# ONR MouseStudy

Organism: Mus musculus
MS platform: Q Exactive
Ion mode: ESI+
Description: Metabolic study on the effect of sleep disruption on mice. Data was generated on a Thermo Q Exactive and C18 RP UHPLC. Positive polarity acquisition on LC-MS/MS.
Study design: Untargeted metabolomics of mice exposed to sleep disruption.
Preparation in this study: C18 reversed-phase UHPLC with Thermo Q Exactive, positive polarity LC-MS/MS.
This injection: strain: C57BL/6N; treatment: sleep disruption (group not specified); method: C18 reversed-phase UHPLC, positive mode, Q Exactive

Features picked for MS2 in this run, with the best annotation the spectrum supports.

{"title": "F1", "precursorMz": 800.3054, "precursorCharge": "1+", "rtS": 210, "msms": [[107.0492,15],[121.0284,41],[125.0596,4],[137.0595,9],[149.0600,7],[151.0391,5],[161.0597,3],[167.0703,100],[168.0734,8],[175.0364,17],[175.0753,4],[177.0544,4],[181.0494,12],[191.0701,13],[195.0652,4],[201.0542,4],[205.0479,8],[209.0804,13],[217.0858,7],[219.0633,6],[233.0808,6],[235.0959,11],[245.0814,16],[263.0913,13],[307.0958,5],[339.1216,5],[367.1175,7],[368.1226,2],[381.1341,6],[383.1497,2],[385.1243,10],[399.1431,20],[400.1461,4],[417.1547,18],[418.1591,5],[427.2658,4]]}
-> C40H50NO16+; most likely C40H46O16 as [M+NH4]+. No structure assigned. Confidence 0.92.
Annotated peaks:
  107.0492 C7H7O+
  121.0284 C7H5O2+
  125.0596 C7H9O2+
  137.0595 C8H9O2+
  149.0600 C9H9O2+
  151.0391 C8H7O3+
  167.0703 C9H11O3+
  175.0753 C11H11O2+
  177.0544 C10H9O3+
  181.0494 C9H9O4+
  191.0701 C11H11O3+
  195.0652 C10H11O4+
  209.0804 C11H13O4+
  217.0858 C13H13O3+
  233.0808 C13H13O4+
  235.0959 C13H15O4+
  245.0814 C14H13O4+
  263.0913 C14H15O5+
  307.0958 C19H15O4+
  339.1216 C20H19O5+
  367.1175 C21H19O6+
  381.1341 C22H21O6+
  385.1243 C28H17O2+
  399.1431 C22H23O7+
  417.1547 C22H25O8+
Candidates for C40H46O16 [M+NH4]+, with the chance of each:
  G b S r S acetate, COc1cc(C(OC(C)=O)C(COC(C)=O)Oc2c(OC)cc(C3OCC4C(c5cc(OC)c(OC(C)=O)c(OC)c5)OCC34)cc2OC)ccc1OC(C)=O, p=15%
  COc1cc(C2OCC3C(c4cc(OC)c(OC(COC(C)=O)C(OC(C)=O)c5cc(OC)c(OC(C)=O)c(OC)c5)c(OC)c4)OCC23)ccc1OC(C)=O (in silico), p=3%
  none of these, p=82%

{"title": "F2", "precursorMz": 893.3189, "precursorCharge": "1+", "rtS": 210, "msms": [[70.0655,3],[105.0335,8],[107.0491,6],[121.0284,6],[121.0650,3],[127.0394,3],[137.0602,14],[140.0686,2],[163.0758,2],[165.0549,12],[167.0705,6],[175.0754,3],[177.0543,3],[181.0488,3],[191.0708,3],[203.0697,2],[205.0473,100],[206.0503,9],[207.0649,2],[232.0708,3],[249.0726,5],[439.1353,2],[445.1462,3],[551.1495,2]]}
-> No confident match or formula.

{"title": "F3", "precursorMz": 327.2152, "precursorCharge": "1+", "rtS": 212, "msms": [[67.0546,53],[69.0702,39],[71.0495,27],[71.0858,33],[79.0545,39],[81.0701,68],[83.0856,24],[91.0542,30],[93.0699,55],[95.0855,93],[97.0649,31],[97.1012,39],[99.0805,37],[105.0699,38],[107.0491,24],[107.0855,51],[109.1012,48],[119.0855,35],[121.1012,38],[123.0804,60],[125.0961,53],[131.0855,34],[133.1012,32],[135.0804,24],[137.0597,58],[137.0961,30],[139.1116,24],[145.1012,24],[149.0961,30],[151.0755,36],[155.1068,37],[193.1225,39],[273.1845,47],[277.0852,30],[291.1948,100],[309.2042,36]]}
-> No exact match. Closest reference: FA 18:3;O2 ([M+H-H2O]+ 293.2111), shifted by +34.0055 (+H2O2). That gives C18H31O5+. The scaffold is a hypothesis.
Annotated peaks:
  67.0546 C5H7+
  69.0702 C5H9+
  71.0495 C4H7O+
  79.0545 C6H7+
  81.0701 C6H9+
  83.0856 C6H11+
  91.0542 C7H7+
  93.0699 C7H9+
  95.0855 C7H11+
  97.0649 C6H9O+
  97.1012 C7H13+
  105.0699 C8H9+
  107.0491 C7H7O+
  107.0855 C8H11+
  109.1012 C8H13+
  119.0855 C9H11+
  121.1012 C9H13+
  123.0804 C8H11O+
  125.0961 C8H13O+
  131.0855 C10H11+
  133.1012 C10H13+
  135.0804 C9H11O+
  137.0961 C9H13O+
  145.1012 C11H13+
  149.0961 C10H13O+
  151.0755 C9H11O2+
  155.1068 C9H15O2+
  193.1225 C12H17O2+
  309.2042 C18H29O4+ (loss of H2O)

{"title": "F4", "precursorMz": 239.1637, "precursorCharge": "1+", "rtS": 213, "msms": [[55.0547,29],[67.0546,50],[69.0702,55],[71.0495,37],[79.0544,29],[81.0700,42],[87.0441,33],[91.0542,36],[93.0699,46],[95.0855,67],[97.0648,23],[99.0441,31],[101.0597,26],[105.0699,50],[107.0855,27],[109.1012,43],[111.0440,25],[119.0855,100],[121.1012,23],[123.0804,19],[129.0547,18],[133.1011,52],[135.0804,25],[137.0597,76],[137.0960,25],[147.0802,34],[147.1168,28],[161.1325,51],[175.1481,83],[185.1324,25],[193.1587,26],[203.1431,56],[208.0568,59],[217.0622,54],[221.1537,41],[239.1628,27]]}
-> Composition C14H23O3+; not identified further. Confidence 1.00.
Annotated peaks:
  55.0547 C4H7+
  67.0546 C5H7+
  69.0702 C5H9+
  71.0495 C4H7O+
  79.0544 C6H7+
  81.0700 C6H9+
  87.0441 C4H7O2+
  91.0542 C7H7+
  93.0699 C7H9+
  95.0855 C7H11+
  97.0648 C6H9O+
  99.0441 C5H7O2+
  101.0597 C5H9O2+
  105.0699 C8H9+
  107.0855 C8H11+
  109.1012 C8H13+
  111.0440 C6H7O2+
  119.0855 C9H11+
  121.1012 C9H13+
  123.0804 C8H11O+
  129.0547 C6H9O3+
  133.1011 C10H13+
  135.0804 C9H11O+
  137.0597 C8H9O2+
  137.0960 C9H13O+
  147.1168 C11H15+ (loss of C3H8O3)
  161.1325 C12H17+ (loss of C2H6O3)
  175.1481 C13H19+ (loss of CH2O2 + H2O)
  185.1324 C14H17+ (loss of 3 H2O)
  193.1587 C13H21O+ (loss of CH2O2)
  203.1431 C14H19O+ (loss of 2 H2O)
  221.1537 C14H21O2+ (loss of H2O)
  239.1628 C14H23O3+ (precursor)

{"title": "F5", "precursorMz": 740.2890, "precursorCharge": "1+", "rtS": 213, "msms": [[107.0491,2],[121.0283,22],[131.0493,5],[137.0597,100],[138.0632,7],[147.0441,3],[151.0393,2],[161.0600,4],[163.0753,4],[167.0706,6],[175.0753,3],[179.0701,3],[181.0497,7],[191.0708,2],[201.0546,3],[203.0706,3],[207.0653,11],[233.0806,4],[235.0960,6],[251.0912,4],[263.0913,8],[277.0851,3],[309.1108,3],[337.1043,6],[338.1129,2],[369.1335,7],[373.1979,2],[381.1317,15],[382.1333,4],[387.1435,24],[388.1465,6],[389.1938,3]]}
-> C38H46NO14+; most likely C38H42O14 as [M+NH4]+. No structure assigned. Confidence 0.97.
Annotated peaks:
  121.0283 C7H5O2+
  131.0493 C9H7O+
  137.0597 C8H9O2+
  163.0753 C10H11O2+
  167.0706 C9H11O3+
  181.0497 C9H9O4+
  207.0653 C11H11O4+
  233.0806 C13H13O4+
  235.0960 C13H15O4+
  251.0912 C13H15O5+
  263.0913 C14H15O5+
  369.1335 C21H21O6+
  381.1317 C22H21O6+
  387.1435 C21H23O7+

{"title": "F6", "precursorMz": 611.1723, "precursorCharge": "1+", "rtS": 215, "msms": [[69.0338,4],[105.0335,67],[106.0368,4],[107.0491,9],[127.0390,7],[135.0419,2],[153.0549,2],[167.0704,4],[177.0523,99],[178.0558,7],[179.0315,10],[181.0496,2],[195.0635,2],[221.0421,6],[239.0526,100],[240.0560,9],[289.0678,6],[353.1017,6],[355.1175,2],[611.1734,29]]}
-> C29H32NaO13+; most likely C29H32O13 as [M+Na]+. No structure assigned. Confidence 0.96.
Annotated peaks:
  69.0338 C4H5O+
  105.0335 C7H5O+
  107.0491 C7H7O+
  127.0390 C6H7O3+
  177.0523 C8H10NaO3+
  179.0315 C7H8NaO4+
  221.0421 C9H10NaO5+
  239.0526 C9H12NaO6+
  289.0678 C13H14NaO6+
  353.1017 C20H17O6+
  611.1734 C29H32NaO13+ (precursor)

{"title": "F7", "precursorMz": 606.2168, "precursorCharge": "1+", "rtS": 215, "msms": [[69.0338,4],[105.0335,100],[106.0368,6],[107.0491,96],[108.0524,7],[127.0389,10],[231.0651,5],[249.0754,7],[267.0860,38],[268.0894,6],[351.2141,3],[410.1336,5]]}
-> C29H36NO13+; most likely C29H32O13 as [M+NH4]+. No structure assigned. Confidence 0.94.
Annotated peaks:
  69.0338 C4H5O+
  105.0335 C7H5O+
  107.0491 C7H7O+
  127.0389 C6H7O3+
  231.0651 C13H11O4+
  249.0754 C13H13O5+
  267.0860 C13H15O6+

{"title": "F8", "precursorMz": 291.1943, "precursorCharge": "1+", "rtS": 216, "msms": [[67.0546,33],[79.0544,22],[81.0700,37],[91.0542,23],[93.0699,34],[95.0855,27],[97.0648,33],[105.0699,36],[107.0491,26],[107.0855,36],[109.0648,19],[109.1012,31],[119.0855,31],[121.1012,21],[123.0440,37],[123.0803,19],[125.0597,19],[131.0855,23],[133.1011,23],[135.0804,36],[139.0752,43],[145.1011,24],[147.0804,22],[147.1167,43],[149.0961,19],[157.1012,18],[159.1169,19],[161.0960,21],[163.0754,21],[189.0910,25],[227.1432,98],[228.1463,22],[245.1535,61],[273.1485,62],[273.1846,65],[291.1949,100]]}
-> Composition C18H27O3+; not identified further. Confidence 1.00.
Annotated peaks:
  67.0546 C5H7+
  79.0544 C6H7+
  81.0700 C6H9+
  91.0542 C7H7+
  93.0699 C7H9+
  95.0855 C7H11+
  97.0648 C6H9O+
  105.0699 C8H9+
  107.0491 C7H7O+
  107.0855 C8H11+
  109.0648 C7H9O+
  109.1012 C8H13+
  119.0855 C9H11+
  121.1012 C9H13+
  123.0440 C7H7O2+
  123.0803 C8H11O+
  125.0597 C7H9O2+
  131.0855 C10H11+
  133.1011 C10H13+
  135.0804 C9H11O+
  139.0752 C8H11O2+
  145.1011 C11H13+
  147.0804 C10H11O+
  147.1167 C11H15+
  149.0961 C10H13O+
  157.1012 C12H13+
  159.1169 C12H15+
  161.0960 C11H13O+
  163.0754 C10H11O2+
  189.0910 C12H13O2+
  227.1432 C16H19O+ (loss of C2H8O2)
  245.1535 C16H21O2+ (loss of C2H6O)
  273.1846 C18H25O2+ (loss of H2O)
  291.1949 C18H27O3+ (precursor)

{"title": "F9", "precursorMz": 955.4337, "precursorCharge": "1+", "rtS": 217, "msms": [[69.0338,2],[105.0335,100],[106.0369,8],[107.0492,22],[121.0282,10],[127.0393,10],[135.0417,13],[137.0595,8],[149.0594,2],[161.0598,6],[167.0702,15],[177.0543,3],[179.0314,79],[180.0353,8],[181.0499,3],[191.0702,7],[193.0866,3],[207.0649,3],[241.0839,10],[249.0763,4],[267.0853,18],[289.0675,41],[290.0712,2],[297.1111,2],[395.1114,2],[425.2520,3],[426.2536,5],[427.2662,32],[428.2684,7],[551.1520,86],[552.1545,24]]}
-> Unassigned.

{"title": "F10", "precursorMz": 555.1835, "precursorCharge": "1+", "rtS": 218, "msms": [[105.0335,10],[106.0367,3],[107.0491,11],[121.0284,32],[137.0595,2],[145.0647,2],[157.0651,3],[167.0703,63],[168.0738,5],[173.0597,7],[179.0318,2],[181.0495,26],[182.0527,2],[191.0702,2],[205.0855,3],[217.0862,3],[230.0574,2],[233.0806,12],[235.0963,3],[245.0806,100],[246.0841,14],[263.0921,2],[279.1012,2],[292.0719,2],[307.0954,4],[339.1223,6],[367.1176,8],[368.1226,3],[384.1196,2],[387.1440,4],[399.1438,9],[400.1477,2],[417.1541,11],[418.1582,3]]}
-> C29H31O11+; most likely C29H30O11 as [M+H]+. No structure assigned. Confidence 0.97.
Annotated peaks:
  105.0335 C7H5O+
  107.0491 C7H7O+
  121.0284 C7H5O2+
  167.0703 C9H11O3+
  173.0597 C11H9O2+
  181.0495 C9H9O4+
  233.0806 C13H13O4+
  245.0806 C14H13O4+
  339.1223 C20H19O5+
  367.1176 C21H19O6+
  399.1438 C22H23O7+
  417.1541 C22H25O8+

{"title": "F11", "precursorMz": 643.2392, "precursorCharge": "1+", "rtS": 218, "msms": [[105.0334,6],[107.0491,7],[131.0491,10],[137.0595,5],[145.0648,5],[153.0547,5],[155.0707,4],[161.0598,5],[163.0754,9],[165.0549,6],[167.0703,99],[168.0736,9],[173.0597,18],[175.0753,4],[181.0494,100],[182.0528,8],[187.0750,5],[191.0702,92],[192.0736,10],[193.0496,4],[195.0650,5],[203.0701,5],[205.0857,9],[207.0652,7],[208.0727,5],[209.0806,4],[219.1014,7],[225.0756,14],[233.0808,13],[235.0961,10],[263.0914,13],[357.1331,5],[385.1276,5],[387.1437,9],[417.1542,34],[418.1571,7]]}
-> C33H39O13+; most likely C33H38O13 as [M+H]+. No structure assigned. Confidence 0.89.
Annotated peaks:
  105.0334 C7H5O+
  107.0491 C7H7O+
  131.0491 C9H7O+
  137.0595 C8H9O2+
  145.0648 C10H9O+
  153.0547 C8H9O3+
  155.0707 C8H11O3+
  161.0598 C10H9O2+
  163.0754 C10H11O2+
  165.0549 C9H9O3+
  167.0703 C9H11O3+
  173.0597 C11H9O2+
  181.0494 C9H9O4+
  187.0750 C12H11O2+
  191.0702 C11H11O3+
  193.0496 C10H9O4+
  195.0650 C10H11O4+
  203.0701 C12H11O3+
  205.0857 C12H13O3+
  207.0652 C11H11O4+
  209.0806 C11H13O4+
  219.1014 C13H15O3+
  225.0756 C11H13O5+
  233.0808 C13H13O4+
  235.0961 C13H15O4+
  263.0914 C14H15O5+
  357.1331 C20H21O6+
  385.1276 C21H21O7+
  387.1437 C21H23O7+
  417.1542 C22H25O8+

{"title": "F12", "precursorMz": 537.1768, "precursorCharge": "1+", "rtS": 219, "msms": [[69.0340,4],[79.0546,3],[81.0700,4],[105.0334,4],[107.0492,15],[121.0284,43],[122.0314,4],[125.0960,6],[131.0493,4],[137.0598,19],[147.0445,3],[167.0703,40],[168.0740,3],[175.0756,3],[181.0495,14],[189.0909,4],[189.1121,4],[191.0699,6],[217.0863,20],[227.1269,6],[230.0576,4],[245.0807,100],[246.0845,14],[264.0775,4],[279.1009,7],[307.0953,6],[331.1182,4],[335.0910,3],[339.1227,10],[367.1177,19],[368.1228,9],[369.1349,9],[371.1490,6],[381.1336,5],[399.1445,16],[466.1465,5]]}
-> C29H29O10+; most likely C29H28O10 as [M+H]+. No structure assigned. Confidence 0.94.
Annotated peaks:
  69.0340 C4H5O+
  105.0334 C7H5O+
  107.0492 C7H7O+
  121.0284 C7H5O2+
  125.0960 C8H13O+
  137.0598 C8H9O2+
  167.0703 C9H11O3+
  181.0495 C9H9O4+
  189.1121 C9H17O4+
  191.0699 C11H11O3+
  217.0863 C13H13O3+
  227.1269 C12H19O4+
  245.0807 C14H13O4+
  279.1009 C18H15O3+
  307.0953 C19H15O4+
  331.1182 C18H19O6+
  339.1227 C20H19O5+
  367.1177 C21H19O6+
  369.1349 C21H21O6+
  371.1490 C21H23O6+
  381.1336 C22H21O6+
  399.1445 C22H23O7+

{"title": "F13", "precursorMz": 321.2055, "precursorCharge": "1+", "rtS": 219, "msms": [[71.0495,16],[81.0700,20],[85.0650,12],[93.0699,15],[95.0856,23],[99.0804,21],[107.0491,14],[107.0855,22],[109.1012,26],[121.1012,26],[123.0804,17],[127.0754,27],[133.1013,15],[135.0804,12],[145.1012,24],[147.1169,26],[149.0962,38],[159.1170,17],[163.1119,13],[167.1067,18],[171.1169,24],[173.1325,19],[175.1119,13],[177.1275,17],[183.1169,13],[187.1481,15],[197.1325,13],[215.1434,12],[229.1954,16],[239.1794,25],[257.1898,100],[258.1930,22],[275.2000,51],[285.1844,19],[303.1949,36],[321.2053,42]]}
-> C19H29O4+; most likely C19H28O4 as [M+H]+. No structure assigned. Confidence 0.70.
Annotated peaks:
  71.0495 C4H7O+
  81.0700 C6H9+
  85.0650 C5H9O+
  93.0699 C7H9+
  95.0856 C7H11+
  99.0804 C6H11O+
  107.0491 C7H7O+
  107.0855 C8H11+
  109.1012 C8H13+
  121.1012 C9H13+
  123.0804 C8H11O+
  127.0754 C7H11O2+
  133.1013 C10H13+
  135.0804 C9H11O+
  145.1012 C11H13+
  147.1169 C11H15+
  149.0962 C10H13O+
  159.1170 C12H15+
  163.1119 C11H15O+
  167.1067 C10H15O2+
  171.1169 C13H15+
  173.1325 C13H17+
  175.1119 C12H15O+
  177.1275 C12H17O+
  187.1481 C14H19+
  215.1434 C15H19O+
  229.1954 C17H25+ (loss of C2H4O4)
  239.1794 C18H23+ (loss of CH6O4)
  257.1898 C18H25O+ (loss of CH2O2 + H2O)
  275.2000 C18H27O2+ (loss of CH2O2)
  285.1844 C19H25O2+ (loss of 2 H2O)
  303.1949 C19H27O3+ (loss of H2O)
  321.2053 C19H29O4+ (precursor)

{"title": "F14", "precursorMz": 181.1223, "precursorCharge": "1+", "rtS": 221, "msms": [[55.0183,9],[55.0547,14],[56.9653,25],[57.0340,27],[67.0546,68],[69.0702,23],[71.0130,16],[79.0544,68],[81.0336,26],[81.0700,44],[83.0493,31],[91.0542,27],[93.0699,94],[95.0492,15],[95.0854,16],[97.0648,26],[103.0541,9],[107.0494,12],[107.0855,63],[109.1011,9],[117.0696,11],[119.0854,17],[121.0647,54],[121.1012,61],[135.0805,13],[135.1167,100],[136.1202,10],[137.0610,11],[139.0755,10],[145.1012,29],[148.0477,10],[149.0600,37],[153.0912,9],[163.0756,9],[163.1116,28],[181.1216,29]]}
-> Composition C11H17O2+; not identified further. Confidence 1.00.
Annotated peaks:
  55.0183 C3H3O+
  55.0547 C4H7+
  57.0340 C3H5O+
  67.0546 C5H7+
  69.0702 C5H9+
  71.0130 C3H3O2+
  79.0544 C6H7+
  81.0336 C5H5O+
  81.0700 C6H9+
  83.0493 C5H7O+ (loss of C6H10O)
  91.0542 C7H7+ (loss of C4H10O2)
  93.0699 C7H9+ (loss of C4H8O2)
  95.0492 C6H7O+ (loss of C5H10O)
  95.0854 C7H11+ (loss of C4H6O2)
  97.0648 C6H9O+ (loss of C5H8O)
  103.0541 C8H7+ (loss of C3H10O2)
  107.0494 C7H7O+ (loss of C4H10O)
  107.0855 C8H11+ (loss of C3H6O2)
  109.1011 C8H13+ (loss of C3H4O2)
  117.0696 C9H9+ (loss of C2H8O2)
  119.0854 C9H11+ (loss of C2H6O2)
  121.0647 C8H9O+ (loss of C3H8O)
  121.1012 C9H13+ (loss of C2H4O2)
  135.0805 C9H11O+ (loss of C2H6O)
  135.1167 C10H15+ (loss of CH2O2)
  139.0755 C8H11O2+ (loss of C3H6)
  145.1012 C11H13+ (loss of 2 H2O)
  153.0912 C9H13O2+ (loss of C2H4)
  163.1116 C11H15O+ (loss of H2O)
  181.1216 C11H17O2+ (precursor)

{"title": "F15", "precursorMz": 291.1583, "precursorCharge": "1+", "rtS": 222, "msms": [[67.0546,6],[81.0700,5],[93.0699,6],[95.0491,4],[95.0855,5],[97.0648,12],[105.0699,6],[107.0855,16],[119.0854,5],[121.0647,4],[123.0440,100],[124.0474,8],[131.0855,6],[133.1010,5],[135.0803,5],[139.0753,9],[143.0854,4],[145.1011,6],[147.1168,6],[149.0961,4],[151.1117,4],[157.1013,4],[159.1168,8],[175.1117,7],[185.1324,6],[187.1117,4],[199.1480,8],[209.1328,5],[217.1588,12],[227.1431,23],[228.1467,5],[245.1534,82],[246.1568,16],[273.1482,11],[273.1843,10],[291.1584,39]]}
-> Composition C17H23O4+; not identified further. Confidence 0.99.
Annotated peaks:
  67.0546 C5H7+
  81.0700 C6H9+
  93.0699 C7H9+
  95.0491 C6H7O+
  95.0855 C7H11+
  97.0648 C6H9O+
  105.0699 C8H9+
  107.0855 C8H11+
  119.0854 C9H11+
  121.0647 C8H9O+
  123.0440 C7H7O2+
  131.0855 C10H11+
  133.1010 C10H13+
  135.0803 C9H11O+
  139.0753 C8H11O2+
  143.0854 C11H11+
  145.1011 C11H13+
  147.1168 C11H15+
  151.1117 C10H15O+
  157.1013 C12H13+
  159.1168 C12H15+
  175.1117 C12H15O+
  185.1324 C14H17+
  199.1480 C15H19+ (loss of C2H4O4)
  209.1328 C16H17+ (loss of CH6O4)
  217.1588 C15H21O+ (loss of C2H2O3)
  227.1431 C16H19O+ (loss of CH2O2 + H2O)
  245.1534 C16H21O2+ (loss of CH2O2)
  273.1482 C17H21O3+ (loss of H2O)
  291.1584 C17H23O4+ (precursor)

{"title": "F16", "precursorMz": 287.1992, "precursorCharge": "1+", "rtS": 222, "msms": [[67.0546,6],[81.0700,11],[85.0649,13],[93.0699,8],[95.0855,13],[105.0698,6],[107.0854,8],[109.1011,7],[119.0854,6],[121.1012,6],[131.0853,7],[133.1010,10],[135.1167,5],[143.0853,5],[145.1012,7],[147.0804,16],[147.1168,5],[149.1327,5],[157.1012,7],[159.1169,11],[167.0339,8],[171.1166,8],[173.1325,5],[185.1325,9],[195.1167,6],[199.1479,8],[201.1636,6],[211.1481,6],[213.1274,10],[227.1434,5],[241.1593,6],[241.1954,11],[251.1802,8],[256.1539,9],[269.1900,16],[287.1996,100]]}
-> Composition C19H27O2+; not identified further. Confidence 1.00.
Annotated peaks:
  67.0546 C5H7+
  81.0700 C6H9+
  85.0649 C5H9O+
  93.0699 C7H9+
  95.0855 C7H11+
  105.0698 C8H9+
  107.0854 C8H11+
  109.1011 C8H13+
  119.0854 C9H11+
  121.1012 C9H13+
  131.0853 C10H11+
  133.1010 C10H13+
  135.1167 C10H15+
  143.0853 C11H11+
  145.1012 C11H13+
  147.0804 C10H11O+
  147.1168 C11H15+
  149.1327 C11H17+
  157.1012 C12H13+
  159.1169 C12H15+
  171.1166 C13H15+
  173.1325 C13H17+
  185.1325 C14H17+
  199.1479 C15H19+ (loss of C4H8O2)
  201.1636 C15H21+ (loss of C4H6O2)
  211.1481 C16H19+ (loss of C3H8O2)
  213.1274 C15H17O+ (loss of C4H10O)
  227.1434 C16H19O+ (loss of C3H8O)
  241.1593 C17H21O+ (loss of C2H6O)
  241.1954 C18H25+ (loss of CH2O2)
  251.1802 C19H23+ (loss of 2 H2O)
  269.1900 C19H25O+ (loss of H2O)
  287.1996 C19H27O2+ (precursor)

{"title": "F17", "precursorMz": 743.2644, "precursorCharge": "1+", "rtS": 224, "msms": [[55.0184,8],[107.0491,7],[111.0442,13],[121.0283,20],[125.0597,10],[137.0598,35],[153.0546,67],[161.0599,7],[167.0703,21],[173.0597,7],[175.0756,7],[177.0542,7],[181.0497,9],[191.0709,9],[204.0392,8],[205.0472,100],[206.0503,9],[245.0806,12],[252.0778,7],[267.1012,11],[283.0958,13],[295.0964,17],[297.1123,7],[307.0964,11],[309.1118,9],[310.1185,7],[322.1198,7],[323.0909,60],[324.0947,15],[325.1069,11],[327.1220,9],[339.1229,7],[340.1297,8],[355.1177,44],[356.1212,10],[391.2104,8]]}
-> No annotation.

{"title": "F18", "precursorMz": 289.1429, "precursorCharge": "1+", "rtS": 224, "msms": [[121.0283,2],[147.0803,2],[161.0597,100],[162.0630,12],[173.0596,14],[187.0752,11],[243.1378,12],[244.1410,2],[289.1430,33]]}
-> Composition C17H21O4+; not identified further. Likely class: Prenol lipids. Confidence 1.00.
Annotated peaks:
  161.0597 C10H9O2+
  173.0596 C11H9O2+
  187.0752 C12H11O2+
  243.1378 C16H19O2+ (loss of CH2O2)
  289.1430 C17H21O4+ (precursor)
